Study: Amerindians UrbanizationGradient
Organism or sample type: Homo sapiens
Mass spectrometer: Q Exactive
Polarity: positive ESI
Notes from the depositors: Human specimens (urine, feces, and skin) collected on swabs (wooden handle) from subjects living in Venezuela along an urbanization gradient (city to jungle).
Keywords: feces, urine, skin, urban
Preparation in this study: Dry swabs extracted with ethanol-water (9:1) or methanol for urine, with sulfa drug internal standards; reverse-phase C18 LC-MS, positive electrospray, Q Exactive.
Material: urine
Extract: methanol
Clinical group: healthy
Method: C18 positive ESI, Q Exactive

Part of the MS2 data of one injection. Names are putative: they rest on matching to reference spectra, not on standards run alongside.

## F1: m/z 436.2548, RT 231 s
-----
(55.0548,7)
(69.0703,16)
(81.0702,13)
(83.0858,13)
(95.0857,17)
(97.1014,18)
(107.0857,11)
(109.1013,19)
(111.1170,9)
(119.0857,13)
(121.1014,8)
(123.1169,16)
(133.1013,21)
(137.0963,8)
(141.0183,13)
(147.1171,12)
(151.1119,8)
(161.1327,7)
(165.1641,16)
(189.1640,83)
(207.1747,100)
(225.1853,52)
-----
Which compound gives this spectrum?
C20H38NO9+; most likely C20H34O9 as [M+NH4]+. No structure assigned.
Peak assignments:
- 55.0548 C4H7+
- 69.0703 C5H9+
- 81.0702 C6H9+
- 83.0858 C6H11+
- 95.0857 C7H11+
- 97.1014 C7H13+
- 107.0857 C8H11+
- 109.1013 C8H13+
- 111.1170 C8H15+
- 119.0857 C9H11+
- 121.1014 C9H13+
- 123.1169 C9H15+
- 133.1013 C10H13+
- 137.0963 C9H13O+
- 141.0183 C6H5O4+
- 147.1171 C11H15+
- 151.1119 C10H15O+
- 161.1327 C12H17+
- 165.1641 C12H21+
- 189.1640 C14H21+
- 207.1747 C14H23O+
- 225.1853 C14H25O2+

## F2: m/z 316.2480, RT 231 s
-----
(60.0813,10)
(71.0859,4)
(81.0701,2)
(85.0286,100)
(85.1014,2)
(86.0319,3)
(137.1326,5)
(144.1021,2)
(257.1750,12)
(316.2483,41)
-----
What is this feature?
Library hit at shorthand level: CAR 10:0 | C17H33NO4 | [M+H]+. Branching and the place of the chain on the backbone are not determined. (acylcarnitine).
Peak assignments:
- 60.0813 C3H10N+
- 71.0859 C5H11+
- 81.0701 C6H9+
- 85.0286 C4H5O2+
- 85.1014 C6H13+
- 144.1021 C7H14NO2+
- 257.1750 C14H25O4+ (C3H9N lost)
- 316.2483 C17H34NO4+ (precursor)

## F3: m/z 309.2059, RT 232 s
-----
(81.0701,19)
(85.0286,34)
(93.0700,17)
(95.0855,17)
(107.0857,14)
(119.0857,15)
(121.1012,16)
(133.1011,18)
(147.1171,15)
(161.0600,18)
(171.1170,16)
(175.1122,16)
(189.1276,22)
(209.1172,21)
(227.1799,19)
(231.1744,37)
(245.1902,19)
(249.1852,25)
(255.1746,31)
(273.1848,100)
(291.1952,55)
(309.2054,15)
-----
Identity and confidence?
Ion formula C18H29O4+; adduct and structure open.
Peak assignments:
- 81.0701 C6H9+
- 85.0286 C4H5O2+
- 93.0700 C7H9+
- 95.0855 C7H11+
- 107.0857 C8H11+
- 119.0857 C9H11+
- 121.1012 C9H13+
- 133.1011 C10H13+
- 147.1171 C11H15+
- 161.0600 C10H9O2+
- 175.1122 C12H15O+
- 189.1276 C13H17O+
- 209.1172 C12H17O3+
- 227.1799 C17H23+ (CH6O4 lost)
- 231.1744 C16H23O+ (C2H6O3 lost)
- 245.1902 C17H25O+ (CH2O2 + H2O lost)
- 249.1852 C16H25O2+ (C2H4O2 lost)
- 255.1746 C18H23O+ (3 H2O lost)
- 273.1848 C18H25O2+ (2 H2O lost)
- 291.1952 C18H27O3+ (H2O lost)
- 309.2054 C18H29O4+ (precursor)

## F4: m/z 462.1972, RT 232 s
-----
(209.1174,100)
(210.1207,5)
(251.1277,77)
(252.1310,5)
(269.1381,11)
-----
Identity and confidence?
C20H32NO11+; most likely C20H28O11 as [M+NH4]+. No structure assigned.
Peak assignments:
- 209.1174 C12H17O3+
- 251.1277 C14H19O4+
- 269.1381 C14H21O5+

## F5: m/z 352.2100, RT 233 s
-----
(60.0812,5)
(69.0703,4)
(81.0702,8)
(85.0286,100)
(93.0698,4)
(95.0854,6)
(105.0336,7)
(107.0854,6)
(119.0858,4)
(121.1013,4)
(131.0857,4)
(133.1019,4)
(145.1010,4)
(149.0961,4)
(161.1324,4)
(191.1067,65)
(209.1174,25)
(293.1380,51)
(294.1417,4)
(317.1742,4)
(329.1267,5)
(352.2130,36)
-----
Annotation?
Ion formula C19H30NO5+; adduct and structure open.
Peak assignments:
- 60.0812 C3H10N+
- 81.0702 C6H9+
- 85.0286 C4H5O2+
- 93.0698 C7H9+
- 95.0854 C7H11+
- 105.0336 C7H5O+
- 107.0854 C8H11+
- 145.1010 C11H13+
- 191.1067 C12H15O2+
- 209.1174 C12H17O3+
- 293.1380 C16H21O5+ (C3H9N lost)
- 352.2130 C19H30NO5+ (precursor)

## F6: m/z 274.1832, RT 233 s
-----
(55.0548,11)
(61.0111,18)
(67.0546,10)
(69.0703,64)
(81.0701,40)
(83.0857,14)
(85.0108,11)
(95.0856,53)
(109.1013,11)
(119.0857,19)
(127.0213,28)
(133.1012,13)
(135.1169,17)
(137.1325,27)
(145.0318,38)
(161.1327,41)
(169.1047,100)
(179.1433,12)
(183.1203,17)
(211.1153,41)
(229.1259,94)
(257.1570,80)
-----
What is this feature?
Ion formula C14H28NO2S+; adduct and structure open.
Peak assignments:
- 55.0548 C4H7+
- 61.0111 C2H5S+
- 67.0546 C5H7+
- 69.0703 C5H9+
- 81.0701 C6H9+
- 83.0857 C6H11+
- 85.0108 C4H5S+
- 95.0856 C7H11+
- 109.1013 C8H13+
- 119.0857 C9H11+
- 127.0213 C6H7OS+
- 133.1012 C10H13+
- 135.1169 C10H15+
- 137.1325 C10H17+
- 145.0318 C6H9O2S+
- 161.1327 C12H17+
- 169.1047 C10H17S+
- 179.1433 C12H19O+ (C2H9NOS lost)
- 183.1203 C11H19S+ (C3H9NO2 lost)
- 211.1153 C12H19OS+ (C2H9NO lost)
- 229.1259 C12H21O2S+ (C2H7N lost)
- 257.1570 C14H25O2S+ (NH3 lost)

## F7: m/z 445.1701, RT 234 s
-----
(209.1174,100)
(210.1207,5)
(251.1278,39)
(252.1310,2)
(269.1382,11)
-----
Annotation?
C20H29O11+; most likely C20H28O11 as [M+H]+. No structure assigned.
Candidates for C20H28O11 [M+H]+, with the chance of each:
- CCCCCc1oc(CCC(=O)OC2OC(C(=O)O)C(O)C(O)C2O)c(C(=O)O)c1C (in silico) 0.11
- something else 0.89
Peak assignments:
- 209.1174 C12H17O3+
- 251.1278 C14H19O4+
- 269.1382 C14H21O5+

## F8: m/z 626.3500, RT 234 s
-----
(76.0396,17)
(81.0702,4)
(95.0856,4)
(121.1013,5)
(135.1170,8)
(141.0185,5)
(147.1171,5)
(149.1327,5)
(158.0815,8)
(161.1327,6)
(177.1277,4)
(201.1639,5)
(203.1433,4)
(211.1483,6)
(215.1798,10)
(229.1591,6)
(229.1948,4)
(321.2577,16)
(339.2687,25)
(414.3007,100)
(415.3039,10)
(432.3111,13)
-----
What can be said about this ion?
C32H52NO11+; most likely C32H51NO11 as [M+H]+. No structure assigned. Likely class: Steroids and steroid derivatives.
Candidates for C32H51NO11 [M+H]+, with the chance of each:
- Glycochenodeoxycholic acid 3-glucuronide, CC(CCC(=O)NCC(=O)O)C1CCC2C3C(O)CC4CC(OC5OC(C(=O)O)C(O)C(O)C5O)CCC4(C)C3CCC12C 0.17
- CC(CCC(=O)NCC(=O)O)C1CCC2C3CCC4CC(OC5OC(C(=O)O)C(O)C(O)C5O)CCC4(C)C3CC(O)C12C (in silico) 0.12
- something else 0.71
Peak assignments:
- 76.0396 C2H6NO2+
- 95.0856 C7H11+
- 121.1013 C9H13+
- 135.1170 C10H15+
- 141.0185 C6H5O4+
- 147.1171 C11H15+
- 149.1327 C11H17+
- 158.0815 C7H12NO3+
- 161.1327 C12H17+
- 177.1277 C12H17O+
- 201.1639 C15H21+
- 203.1433 C14H19O+
- 211.1483 C16H19+
- 215.1798 C16H23+
- 229.1591 C16H21O+
- 229.1948 C17H25+
- 321.2577 C24H33+
- 339.2687 C24H35O+
- 414.3007 C26H40NO3+
- 432.3111 C26H42NO4+

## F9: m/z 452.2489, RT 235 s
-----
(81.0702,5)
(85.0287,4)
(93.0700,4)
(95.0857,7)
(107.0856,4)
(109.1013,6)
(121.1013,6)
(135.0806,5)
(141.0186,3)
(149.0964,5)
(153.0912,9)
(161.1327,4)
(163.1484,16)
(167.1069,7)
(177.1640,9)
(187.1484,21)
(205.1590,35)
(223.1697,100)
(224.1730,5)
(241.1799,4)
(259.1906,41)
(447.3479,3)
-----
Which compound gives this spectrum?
C20H38NO10+; most likely C20H34O10 as [M+NH4]+. No structure assigned. Likely class: Fatty Acyls.
Peak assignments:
- 81.0702 C6H9+
- 93.0700 C7H9+
- 95.0857 C7H11+
- 107.0856 C8H11+
- 109.1013 C8H13+
- 121.1013 C9H13+
- 135.0806 C9H11O+
- 149.0964 C10H13O+
- 153.0912 C9H13O2+
- 163.1484 C12H19+
- 167.1069 C10H15O2+
- 177.1640 C13H21+
- 187.1484 C14H19+
- 205.1590 C14H21O+
- 223.1697 C14H23O2+
- 259.1906 C14H27O4+

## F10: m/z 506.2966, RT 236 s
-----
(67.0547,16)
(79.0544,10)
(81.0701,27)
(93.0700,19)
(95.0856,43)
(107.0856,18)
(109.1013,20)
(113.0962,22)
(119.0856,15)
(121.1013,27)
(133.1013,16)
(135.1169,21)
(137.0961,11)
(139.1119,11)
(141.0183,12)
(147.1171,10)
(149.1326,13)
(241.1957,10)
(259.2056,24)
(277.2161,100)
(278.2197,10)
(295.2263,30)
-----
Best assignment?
C24H44NO10+; most likely C24H40O10 as [M+NH4]+. No structure assigned.
Peak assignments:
- 67.0547 C5H7+
- 79.0544 C6H7+
- 81.0701 C6H9+
- 93.0700 C7H9+
- 95.0856 C7H11+
- 107.0856 C8H11+
- 109.1013 C8H13+
- 113.0962 C7H13O+
- 119.0856 C9H11+
- 121.1013 C9H13+
- 133.1013 C10H13+
- 135.1169 C10H15+
- 137.0961 C9H13O+
- 139.1119 C9H15O+
- 141.0183 C6H5O4+
- 147.1171 C11H15+
- 149.1326 C11H17+
- 241.1957 C18H25+
- 259.2056 C18H27O+
- 277.2161 C18H29O2+
- 295.2263 C18H31O3+

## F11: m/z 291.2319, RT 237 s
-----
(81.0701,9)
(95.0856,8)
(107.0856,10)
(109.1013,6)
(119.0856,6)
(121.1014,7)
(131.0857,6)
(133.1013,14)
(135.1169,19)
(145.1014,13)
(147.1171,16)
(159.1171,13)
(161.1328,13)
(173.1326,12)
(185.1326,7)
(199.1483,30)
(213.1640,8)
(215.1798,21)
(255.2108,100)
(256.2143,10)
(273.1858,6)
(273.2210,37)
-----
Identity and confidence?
Ion formula C19H31O2+; adduct and structure open. Likely class: Steroids and steroid derivatives.
Peak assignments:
- 81.0701 C6H9+
- 95.0856 C7H11+
- 107.0856 C8H11+
- 109.1013 C8H13+
- 119.0856 C9H11+
- 121.1014 C9H13+
- 131.0857 C10H11+
- 133.1013 C10H13+
- 135.1169 C10H15+
- 145.1014 C11H13+
- 147.1171 C11H15+
- 159.1171 C12H15+
- 161.1328 C12H17+
- 173.1326 C13H17+
- 213.1640 C16H21+ (C3H10O2 lost)
- 215.1798 C16H23+ (C3H8O2 lost)
- 255.2108 C19H27+ (2 H2O lost)
- 273.2210 C19H29O+ (H2O lost)

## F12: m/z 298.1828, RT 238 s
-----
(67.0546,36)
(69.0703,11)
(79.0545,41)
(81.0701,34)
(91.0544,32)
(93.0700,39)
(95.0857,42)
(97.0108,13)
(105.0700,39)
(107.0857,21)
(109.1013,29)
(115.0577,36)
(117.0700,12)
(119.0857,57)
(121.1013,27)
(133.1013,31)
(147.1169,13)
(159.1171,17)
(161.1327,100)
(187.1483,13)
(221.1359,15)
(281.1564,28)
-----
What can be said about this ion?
Precursor ion composition C16H28NO2S+; no structure assigned.
Peak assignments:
- 67.0546 C5H7+
- 69.0703 C5H9+
- 79.0545 C6H7+
- 81.0701 C6H9+
- 91.0544 C7H7+
- 93.0700 C7H9+
- 95.0857 C7H11+
- 97.0108 C5H5S+
- 105.0700 C8H9+
- 107.0857 C8H11+
- 109.1013 C8H13+
- 115.0577 C6H11S+
- 117.0700 C9H9+
- 119.0857 C9H11+
- 121.1013 C9H13+
- 133.1013 C10H13+
- 147.1169 C11H15+
- 159.1171 C12H15+
- 161.1327 C12H17+
- 187.1483 C14H19+
- 281.1564 C16H25O2S+ (NH3 lost)

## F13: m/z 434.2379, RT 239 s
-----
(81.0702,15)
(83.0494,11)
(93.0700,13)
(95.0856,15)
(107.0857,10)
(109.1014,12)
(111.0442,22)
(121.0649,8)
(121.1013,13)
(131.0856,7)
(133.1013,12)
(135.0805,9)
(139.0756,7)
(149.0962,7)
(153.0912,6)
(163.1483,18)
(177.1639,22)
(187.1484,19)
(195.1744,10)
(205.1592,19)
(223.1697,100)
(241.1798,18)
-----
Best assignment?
C20H36NO9+; most likely C20H32O9 as [M+NH4]+. No structure assigned.
Peak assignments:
- 81.0702 C6H9+
- 83.0494 C5H7O+
- 93.0700 C7H9+
- 95.0856 C7H11+
- 107.0857 C8H11+
- 109.1014 C8H13+
- 111.0442 C6H7O2+
- 121.0649 C8H9O+
- 121.1013 C9H13+
- 131.0856 C10H11+
- 133.1013 C10H13+
- 135.0805 C9H11O+
- 139.0756 C8H11O2+
- 149.0962 C10H13O+
- 153.0912 C9H13O2+
- 163.1483 C12H19+
- 177.1639 C13H21+
- 187.1484 C14H19+
- 195.1744 C13H23O+
- 205.1592 C14H21O+
- 223.1697 C14H23O2+
- 241.1798 C14H25O3+

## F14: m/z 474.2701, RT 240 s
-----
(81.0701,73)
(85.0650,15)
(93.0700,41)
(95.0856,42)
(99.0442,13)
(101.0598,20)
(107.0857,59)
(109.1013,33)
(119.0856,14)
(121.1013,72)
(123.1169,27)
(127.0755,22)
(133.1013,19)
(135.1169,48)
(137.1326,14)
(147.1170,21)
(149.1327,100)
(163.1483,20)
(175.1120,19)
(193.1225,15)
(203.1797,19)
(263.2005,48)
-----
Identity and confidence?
C23H40NO9+; most likely C23H36O9 as [M+NH4]+. No structure assigned.
Peak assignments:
- 81.0701 C6H9+
- 85.0650 C5H9O+
- 93.0700 C7H9+
- 95.0856 C7H11+
- 99.0442 C5H7O2+
- 101.0598 C5H9O2+
- 107.0857 C8H11+
- 109.1013 C8H13+
- 119.0856 C9H11+
- 121.1013 C9H13+
- 123.1169 C9H15+
- 127.0755 C7H11O2+
- 133.1013 C10H13+
- 135.1169 C10H15+
- 137.1326 C10H17+
- 147.1170 C11H15+
- 149.1327 C11H17+
- 163.1483 C12H19+
- 175.1120 C12H15O+
- 193.1225 C12H17O2+
- 203.1797 C15H23+
- 263.2005 C17H27O2+

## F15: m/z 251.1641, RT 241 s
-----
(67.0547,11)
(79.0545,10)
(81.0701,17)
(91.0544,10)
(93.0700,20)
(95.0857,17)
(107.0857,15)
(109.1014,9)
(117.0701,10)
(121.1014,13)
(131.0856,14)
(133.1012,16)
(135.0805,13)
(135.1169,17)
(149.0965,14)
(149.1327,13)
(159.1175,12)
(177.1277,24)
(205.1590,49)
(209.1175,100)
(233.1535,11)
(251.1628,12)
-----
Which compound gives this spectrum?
Ion formula C15H23O3+; adduct and structure open. Possibly formed in the source.
Peak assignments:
- 67.0547 C5H7+
- 79.0545 C6H7+
- 81.0701 C6H9+
- 91.0544 C7H7+
- 93.0700 C7H9+
- 95.0857 C7H11+
- 107.0857 C8H11+
- 109.1014 C8H13+
- 117.0701 C9H9+
- 121.1014 C9H13+
- 131.0856 C10H11+
- 133.1012 C10H13+
- 135.0805 C9H11O+
- 135.1169 C10H15+
- 149.0965 C10H13O+
- 149.1327 C11H17+
- 159.1175 C12H15+ (C3H8O3 lost)
- 177.1277 C12H17O+ (C3H6O2 lost)
- 205.1590 C14H21O+ (CH2O2 lost)
- 209.1175 C12H17O3+ (C3H6 lost)
- 233.1535 C15H21O2+ (H2O lost)
- 251.1628 C15H23O3+ (precursor)

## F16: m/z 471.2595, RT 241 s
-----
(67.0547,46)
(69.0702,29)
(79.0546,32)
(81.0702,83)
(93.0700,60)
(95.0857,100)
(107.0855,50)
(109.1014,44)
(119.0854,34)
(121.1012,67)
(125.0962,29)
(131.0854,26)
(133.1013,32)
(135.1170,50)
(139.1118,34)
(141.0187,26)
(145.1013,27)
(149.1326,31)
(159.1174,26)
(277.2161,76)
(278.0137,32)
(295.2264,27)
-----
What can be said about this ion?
Ion formula C24H39O9+; adduct and structure open.
Peak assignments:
- 67.0547 C5H7+
- 69.0702 C5H9+
- 79.0546 C6H7+
- 81.0702 C6H9+
- 93.0700 C7H9+
- 95.0857 C7H11+
- 107.0855 C8H11+
- 109.1014 C8H13+
- 119.0854 C9H11+
- 121.1012 C9H13+
- 125.0962 C8H13O+
- 131.0854 C10H11+
- 133.1013 C10H13+
- 135.1170 C10H15+
- 139.1118 C9H15O+
- 141.0187 C6H5O4+
- 145.1013 C11H13+
- 149.1326 C11H17+
- 159.1174 C12H15+
- 277.2161 C18H29O2+
- 295.2264 C18H31O3+

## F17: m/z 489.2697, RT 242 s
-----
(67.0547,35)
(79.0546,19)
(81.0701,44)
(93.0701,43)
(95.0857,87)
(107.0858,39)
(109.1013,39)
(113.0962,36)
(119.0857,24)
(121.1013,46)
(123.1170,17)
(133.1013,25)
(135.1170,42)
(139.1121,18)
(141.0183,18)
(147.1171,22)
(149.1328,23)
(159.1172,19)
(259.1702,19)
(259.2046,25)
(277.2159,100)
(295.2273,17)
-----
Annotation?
Ion formula C24H41O10+; adduct and structure open.
Peak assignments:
- 67.0547 C5H7+
- 79.0546 C6H7+
- 81.0701 C6H9+
- 93.0701 C7H9+
- 95.0857 C7H11+
- 107.0858 C8H11+
- 109.1013 C8H13+
- 113.0962 C7H13O+
- 119.0857 C9H11+
- 121.1013 C9H13+
- 123.1170 C9H15+
- 133.1013 C10H13+
- 135.1170 C10H15+
- 139.1121 C9H15O+
- 141.0183 C6H5O4+
- 147.1171 C11H15+
- 149.1328 C11H17+
- 159.1172 C12H15+
- 259.1702 C17H23O2+
- 259.2046 C18H27O+
- 277.2159 C18H29O2+
- 295.2273 C18H31O3+

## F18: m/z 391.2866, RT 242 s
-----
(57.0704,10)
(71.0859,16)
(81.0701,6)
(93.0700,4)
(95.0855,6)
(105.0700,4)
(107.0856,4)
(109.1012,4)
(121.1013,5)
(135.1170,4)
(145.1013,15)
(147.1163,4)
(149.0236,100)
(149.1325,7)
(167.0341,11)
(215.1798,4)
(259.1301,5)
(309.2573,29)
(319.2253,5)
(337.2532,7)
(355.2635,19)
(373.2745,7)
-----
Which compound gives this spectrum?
Ion formula C24H39O4+; adduct and structure open. Likely class: Steroids and steroid derivatives.
Peak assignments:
- 57.0704 C4H9+
- 71.0859 C5H11+
- 81.0701 C6H9+
- 95.0855 C7H11+
- 107.0856 C8H11+
- 109.1012 C8H13+
- 121.1013 C9H13+
- 145.1013 C11H13+
- 149.0236 C8H5O3+
- 149.1325 C11H17+
- 167.0341 C8H7O4+
- 215.1798 C16H23+
- 309.2573 C23H33+ (CH6O4 lost)
- 337.2532 C24H33O+ (3 H2O lost)
- 355.2635 C24H35O2+ (2 H2O lost)
- 373.2745 C24H37O3+ (H2O lost)

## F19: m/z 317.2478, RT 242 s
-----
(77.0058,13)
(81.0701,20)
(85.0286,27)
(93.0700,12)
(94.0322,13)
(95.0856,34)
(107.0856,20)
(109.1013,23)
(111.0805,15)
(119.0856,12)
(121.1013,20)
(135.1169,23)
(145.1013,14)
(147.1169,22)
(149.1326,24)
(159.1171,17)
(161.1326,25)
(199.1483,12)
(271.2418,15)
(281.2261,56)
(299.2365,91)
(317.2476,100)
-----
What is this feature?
Ion formula C21H33O2+; adduct and structure open.
Peak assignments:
- 81.0701 C6H9+
- 85.0286 C4H5O2+
- 93.0700 C7H9+
- 95.0856 C7H11+
- 107.0856 C8H11+
- 109.1013 C8H13+
- 111.0805 C7H11O+
- 119.0856 C9H11+
- 121.1013 C9H13+
- 135.1169 C10H15+
- 145.1013 C11H13+
- 147.1169 C11H15+
- 149.1326 C11H17+
- 159.1171 C12H15+
- 161.1326 C12H17+
- 199.1483 C15H19+
- 271.2418 C20H31+ (CH2O2 lost)
- 281.2261 C21H29+ (2 H2O lost)
- 299.2365 C21H31O+ (H2O lost)
- 317.2476 C21H33O2+ (precursor)

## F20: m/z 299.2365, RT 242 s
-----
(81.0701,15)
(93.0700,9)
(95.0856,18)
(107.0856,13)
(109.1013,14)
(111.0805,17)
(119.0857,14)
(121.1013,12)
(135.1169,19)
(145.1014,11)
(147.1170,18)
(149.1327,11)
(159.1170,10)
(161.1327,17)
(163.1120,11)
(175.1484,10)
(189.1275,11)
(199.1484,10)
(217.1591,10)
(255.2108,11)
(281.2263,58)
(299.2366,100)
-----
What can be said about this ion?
Ion formula C21H31O+; adduct and structure open. Likely class: Steroids and steroid derivatives. May be an in-source fragment of F19.
Peak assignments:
- 81.0701 C6H9+
- 93.0700 C7H9+
- 95.0856 C7H11+
- 107.0856 C8H11+
- 109.1013 C8H13+
- 111.0805 C7H11O+
- 119.0857 C9H11+
- 121.1013 C9H13+
- 135.1169 C10H15+
- 145.1014 C11H13+
- 147.1170 C11H15+
- 149.1327 C11H17+
- 159.1170 C12H15+
- 161.1327 C12H17+
- 163.1120 C11H15O+
- 175.1484 C13H19+
- 189.1275 C13H17O+
- 199.1484 C15H19+
- 217.1591 C15H21O+ (C6H10 lost)
- 255.2108 C19H27+ (C2H4O lost)
- 281.2263 C21H29+ (H2O lost)
- 299.2366 C21H31O+ (precursor)
